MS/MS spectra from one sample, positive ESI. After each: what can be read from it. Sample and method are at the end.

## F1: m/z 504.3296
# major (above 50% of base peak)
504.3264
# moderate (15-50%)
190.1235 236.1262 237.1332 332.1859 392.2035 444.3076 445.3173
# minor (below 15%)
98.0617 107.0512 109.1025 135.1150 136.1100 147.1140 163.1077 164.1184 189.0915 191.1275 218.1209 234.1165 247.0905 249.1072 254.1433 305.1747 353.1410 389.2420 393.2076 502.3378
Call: C27H47NNaO6+; most likely C27H47NO6 as [M+Na]+. No structure assigned. Estimated probability 0.90. Observed at 7.6 min.
Peak assignments: m/z 109.1025 C8H13+; m/z 136.1100 C7H15NNa+; m/z 189.0915 C12H13O2+; m/z 190.1235 C12H16NO+; m/z 191.1275 C9H19O4+; m/z 236.1262 C11H19NNaO3+; m/z 237.1332 C10H21O6+; m/z 332.1859 C17H27NNaO4+ loss of C10H20O2; m/z 392.2035 C19H31NNaO6+ loss of C8H16; m/z 444.3076 C25H43NNaO4+ loss of C2H4O2; m/z 504.3264 C27H47NNaO6+ precursor

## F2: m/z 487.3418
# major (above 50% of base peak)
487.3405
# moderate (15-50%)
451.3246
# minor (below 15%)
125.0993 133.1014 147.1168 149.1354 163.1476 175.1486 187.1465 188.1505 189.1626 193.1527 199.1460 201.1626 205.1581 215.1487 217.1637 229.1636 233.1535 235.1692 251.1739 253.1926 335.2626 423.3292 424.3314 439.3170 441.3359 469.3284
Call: Ion formula C30H47O5+; adduct and structure open. Class: Prenol lipids. Estimated probability 1.00. Observed at 5.4 min.
Peak assignments: m/z 133.1014 C10H13+; m/z 147.1168 C11H15+; m/z 163.1476 C12H19+; m/z 175.1486 C13H19+; m/z 189.1626 C14H21+; m/z 201.1626 C15H21+; m/z 205.1581 C14H21O+; m/z 233.1535 C15H21O2+; m/z 235.1692 C15H23O2+; m/z 423.3292 C29H43O2+ loss of CH2O2 + H2O; m/z 424.3314 C29H44O2+•; m/z 441.3359 C29H45O3+ loss of CH2O2; m/z 451.3246 C30H43O3+ loss of 2 H2O; m/z 469.3284 C30H45O4+ loss of H2O; m/z 487.3405 C30H47O5+ precursor

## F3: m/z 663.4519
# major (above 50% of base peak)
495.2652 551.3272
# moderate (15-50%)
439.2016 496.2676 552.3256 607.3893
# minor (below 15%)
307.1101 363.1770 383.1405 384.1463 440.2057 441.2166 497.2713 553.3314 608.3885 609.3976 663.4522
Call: Putatively Tris(2,4-di-tert-butylphenyl)phosphate (C42H63O4P, [M+H]+): CC(C)(C)c1ccc(OP(=O)(Oc2ccc(C(C)(C)C)cc2C(C)(C)C)Oc2ccc(C(C)(C)C)cc2C(C)(C)C)c(C(C)(C)C)c1. Compound class: Organic phosphoric acids and derivatives. Observed at 10.3 min.
Peak assignments: m/z 383.1405 C22H24O4P+; m/z 439.2016 C26H32O4P+; m/z 495.2652 C30H40O4P+ loss of C12H24; m/z 551.3272 C34H48O4P+ loss of C8H16; m/z 607.3893 C38H56O4P+ loss of C4H8; m/z 663.4522 C42H64O4P+ precursor

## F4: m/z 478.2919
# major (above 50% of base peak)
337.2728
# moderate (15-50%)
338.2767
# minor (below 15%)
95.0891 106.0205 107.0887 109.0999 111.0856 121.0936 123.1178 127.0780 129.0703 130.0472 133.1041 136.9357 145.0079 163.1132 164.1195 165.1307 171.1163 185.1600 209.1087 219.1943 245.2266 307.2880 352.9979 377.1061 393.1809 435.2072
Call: Lipid: LPE 18:2 (C23H44NO7P, [M+H]+). Observed at 5.7 min.
Peak assignments: m/z 123.1178 C9H15+; m/z 129.0703 C10H9+; m/z 163.1132 C11H15O+; m/z 171.1163 C13H15+; m/z 219.1943 C12H27O3+; m/z 245.2266 C18H29+; m/z 337.2728 C21H37O3+ loss of C2H8NO4P

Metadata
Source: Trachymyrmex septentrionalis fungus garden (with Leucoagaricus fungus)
Instrument: maXis
Study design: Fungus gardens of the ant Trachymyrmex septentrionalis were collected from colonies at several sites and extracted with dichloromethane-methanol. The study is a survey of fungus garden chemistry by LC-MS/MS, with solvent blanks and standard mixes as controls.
Run details: setting: Florida (colony collection site); material: fungus garden; extract: dichloromethane-methanol 2:1; latitude and longitude as deposited: 30.46 N, 84.38 W; method: UPLC C18 reversed phase, maXis Q-TOF, ESI positive; health: healthy
Dataset: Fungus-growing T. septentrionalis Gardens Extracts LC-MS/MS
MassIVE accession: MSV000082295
